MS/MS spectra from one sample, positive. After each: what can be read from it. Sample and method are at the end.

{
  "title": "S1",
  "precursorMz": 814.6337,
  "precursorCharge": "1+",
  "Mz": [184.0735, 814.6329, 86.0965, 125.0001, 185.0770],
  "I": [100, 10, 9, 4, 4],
  "ion": ["C5H15NO4P+", "C46H89NO8P+ (precursor)", "C5H12N+", "C2H6O4P+", ""]
}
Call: PC 38:2, C46H88NO8P, [M+H]+; phosphatidylcholine by its class-specific fragments. RT = 346 s Energy setting: 30.

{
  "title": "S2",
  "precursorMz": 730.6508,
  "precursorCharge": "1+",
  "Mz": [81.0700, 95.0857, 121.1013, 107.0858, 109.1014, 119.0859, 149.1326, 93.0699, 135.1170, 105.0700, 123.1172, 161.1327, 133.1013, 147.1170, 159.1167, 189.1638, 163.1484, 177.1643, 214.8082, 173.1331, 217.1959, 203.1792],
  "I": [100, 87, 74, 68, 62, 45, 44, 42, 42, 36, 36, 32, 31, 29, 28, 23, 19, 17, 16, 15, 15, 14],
  "ion": ["C6H9+", "C7H11+", "", "C8H11+", "C8H13+", "C9H11+", "C11H17+", "C7H9+", "", "C8H9+", "", "C12H17+", "C10H13+", "C11H15+", "C12H15+", "C14H21+", "C12H19+", "C13H21+", "", "C13H17+", "C16H25+", "C15H23+"]
}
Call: Likely formula C50H80O2 ([M+NH4]+, ion C50H84NO2+). Likely class: Prenol lipids. RT = 394 s Energy setting: 30.

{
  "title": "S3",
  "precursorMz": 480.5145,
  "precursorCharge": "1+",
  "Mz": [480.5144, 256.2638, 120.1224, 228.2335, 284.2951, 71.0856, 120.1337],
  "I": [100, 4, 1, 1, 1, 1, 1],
  "ion": ["C32H66NO+ (precursor)", "C16H34NO+", "", "", "C18H38NO+", "C5H11+", ""]
}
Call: Likely formula C32H65NO ([M+H]+, ion C32H66NO+). Likely class: Fatty Acyls. RT = 402 s Energy setting: 30.
Candidates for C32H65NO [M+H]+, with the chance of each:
- N-hexadecylhexadecanamide, CCCCCCCCCCCCCCCCNC(=O)CCCCCCCCCCCCCCC: 0.43
- N-octadecyltetradecanamide, CCCCCCCCCCCCCCCCCCNC(=O)CCCCCCCCCCCCC: 0.18
- other: 0.39

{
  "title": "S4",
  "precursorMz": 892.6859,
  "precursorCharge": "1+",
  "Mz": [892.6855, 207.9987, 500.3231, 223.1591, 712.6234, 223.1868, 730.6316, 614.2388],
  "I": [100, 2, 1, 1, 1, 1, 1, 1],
  "ion": ["C50H95NNaO10+ (precursor)", "", "C26H46NO8+", "", "C44H83NNaO4+", "", "C44H85NNaO5+", ""]
}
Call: Likely formula C50H95NO10 ([M+Na]+, ion C50H95NNaO10+). RT = 402 s Energy setting: 30.

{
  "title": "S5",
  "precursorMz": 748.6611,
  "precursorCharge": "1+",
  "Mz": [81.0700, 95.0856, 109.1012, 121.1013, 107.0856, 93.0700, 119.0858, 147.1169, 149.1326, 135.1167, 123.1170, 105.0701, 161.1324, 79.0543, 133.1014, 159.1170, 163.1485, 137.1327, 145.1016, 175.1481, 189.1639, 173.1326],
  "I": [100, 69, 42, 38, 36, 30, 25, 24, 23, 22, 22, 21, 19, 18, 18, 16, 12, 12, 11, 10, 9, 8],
  "ion": ["C6H9+", "C7H11+", "C8H13+", "", "C8H11+", "C7H9+", "C9H11+", "C11H15+", "C11H17+", "", "", "C8H9+", "C12H17+", "C6H7+", "C10H13+", "C12H15+", "C12H19+", "C10H17+", "C11H13+", "C13H19+", "C14H21+", "C13H17+"]
}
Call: Ion formula probably C50H86NO3+. RT = 410 s Energy setting: 30.

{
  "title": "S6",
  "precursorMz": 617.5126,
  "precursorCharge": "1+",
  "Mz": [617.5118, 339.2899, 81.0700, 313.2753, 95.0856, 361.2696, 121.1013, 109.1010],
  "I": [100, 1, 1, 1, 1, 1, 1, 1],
  "ion": ["C37H70NaO5+ (precursor)", "C21H39O3+", "C6H9+", "", "C7H11+", "", "", "C8H13+"]
}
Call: Ion formula probably C37H70NaO5+. RT = 411 s Energy setting: 30.

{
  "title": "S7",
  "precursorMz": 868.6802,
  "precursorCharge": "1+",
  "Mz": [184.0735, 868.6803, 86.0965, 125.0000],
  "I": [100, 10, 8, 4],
  "ion": ["C5H15NO4P+", "C50H95NO8P+ (precursor)", "C5H12N+", "C2H6O4P+"]
}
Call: Likely formula C50H94NO8P ([M+H]+, ion C50H95NO8P+). Likely class: Glycerophospholipids. RT = 424 s Energy setting: 30.

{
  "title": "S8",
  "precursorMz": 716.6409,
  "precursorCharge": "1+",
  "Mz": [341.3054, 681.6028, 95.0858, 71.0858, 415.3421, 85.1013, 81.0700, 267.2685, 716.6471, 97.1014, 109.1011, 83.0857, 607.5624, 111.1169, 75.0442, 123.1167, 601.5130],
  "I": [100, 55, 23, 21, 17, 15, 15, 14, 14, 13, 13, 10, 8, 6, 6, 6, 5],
  "ion": ["C21H41O3+", "C42H81O6+ (H2O + NH3 lost)", "C7H11+", "C5H11+", "C24H47O5+", "C6H13+", "C6H9+", "C18H35O+", "C42H86NO7+ (precursor)", "C7H13+", "C8H13+", "C6H11+", "", "C8H15+", "C3H7O2+", "", ""]
}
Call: Ion formula C42H86NO7+; adduct and structure open. Likely class: Glycerolipids. RT = 450 s Energy setting: 30.

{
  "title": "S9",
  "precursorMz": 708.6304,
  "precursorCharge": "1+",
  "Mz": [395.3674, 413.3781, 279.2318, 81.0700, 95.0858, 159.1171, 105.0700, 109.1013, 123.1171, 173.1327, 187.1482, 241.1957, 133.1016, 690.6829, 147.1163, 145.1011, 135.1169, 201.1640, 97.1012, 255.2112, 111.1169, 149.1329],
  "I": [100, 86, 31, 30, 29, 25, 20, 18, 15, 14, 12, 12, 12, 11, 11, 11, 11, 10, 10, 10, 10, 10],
  "ion": ["C29H47+", "C29H49O+", "C18H31O2+", "C6H9+", "C7H11+", "C12H15+", "C8H9+", "C8H13+", "", "C13H17+", "C14H19+", "C18H25+", "C10H13+", "", "C11H15+", "C11H13+", "", "C15H21+", "C7H13+", "C19H27+", "C8H15+", "C11H17+"]
}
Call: Likely formula C47H78O3 ([M+NH4]+, ion C47H82NO3+). Likely class: Steroids and steroid derivatives. RT = 489 s Energy setting: 30.

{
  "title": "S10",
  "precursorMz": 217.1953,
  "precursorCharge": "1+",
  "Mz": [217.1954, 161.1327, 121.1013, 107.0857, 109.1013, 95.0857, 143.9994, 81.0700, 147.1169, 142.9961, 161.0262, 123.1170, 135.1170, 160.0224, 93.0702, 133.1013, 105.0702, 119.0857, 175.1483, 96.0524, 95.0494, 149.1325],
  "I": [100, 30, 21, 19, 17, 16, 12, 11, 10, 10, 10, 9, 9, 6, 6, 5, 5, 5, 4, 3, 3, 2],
  "ion": ["C16H25+ (precursor)", "C12H17+ (C4H8 lost)", "", "C8H11+", "C8H13+", "C7H11+", "", "C6H9+", "C11H15+ (C5H10 lost)", "", "", "", "", "", "C7H9+", "C10H13+ (C6H12 lost)", "C8H9+", "C9H11+ (C7H14 lost)", "C13H19+ (C3H6 lost)", "", "", "C11H17+ (C5H8 lost)"]
}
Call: Ion formula C16H25+; adduct and structure open. RT = 500 s Energy setting: 30.

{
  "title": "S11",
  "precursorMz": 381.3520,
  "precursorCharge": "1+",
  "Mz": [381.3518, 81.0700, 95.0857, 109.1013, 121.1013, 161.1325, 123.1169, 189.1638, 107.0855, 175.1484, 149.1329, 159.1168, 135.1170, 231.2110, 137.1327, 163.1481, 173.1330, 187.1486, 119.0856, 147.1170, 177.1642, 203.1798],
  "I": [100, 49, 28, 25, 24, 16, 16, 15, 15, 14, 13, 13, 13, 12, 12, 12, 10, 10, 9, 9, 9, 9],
  "ion": ["C28H45+ (precursor)", "C6H9+", "C7H11+", "C8H13+", "", "C12H17+", "", "C14H21+", "C8H11+", "C13H19+", "C11H17+", "C12H15+", "", "C17H27+", "C10H17+", "C12H19+", "C13H17+", "C14H19+", "C9H11+", "C11H15+", "C13H21+", "C15H23+"]
}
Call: Ion formula C28H45+; adduct and structure open. Likely class: Steroids and steroid derivatives. RT = 501 s Energy setting: 30.

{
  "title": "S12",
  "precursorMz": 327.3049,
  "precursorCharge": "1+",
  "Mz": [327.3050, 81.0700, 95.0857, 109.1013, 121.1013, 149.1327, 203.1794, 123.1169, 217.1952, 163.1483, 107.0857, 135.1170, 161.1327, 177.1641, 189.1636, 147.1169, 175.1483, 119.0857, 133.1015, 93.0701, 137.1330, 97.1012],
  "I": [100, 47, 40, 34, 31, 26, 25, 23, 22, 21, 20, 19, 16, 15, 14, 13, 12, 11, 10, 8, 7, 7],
  "ion": ["C24H39+ (precursor)", "C6H9+", "C7H11+", "C8H13+", "", "C11H17+", "C15H23+", "", "C16H25+", "C12H19+", "C8H11+", "", "C12H17+", "C13H21+", "C14H21+", "C11H15+", "C13H19+", "C9H11+", "C10H13+", "C7H9+", "C10H17+", "C7H13+"]
}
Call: Ion formula C24H39+; adduct and structure open. RT = 502 s Energy setting: 30.

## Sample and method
Organism or sample type: Arabidopsis thaliana
Mass spectrometer: Thermo Q Exactive HF hybrid Orbitrap
This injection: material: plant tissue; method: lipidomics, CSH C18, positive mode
Study: Arabidopsis Nit1 knockout metabolomics
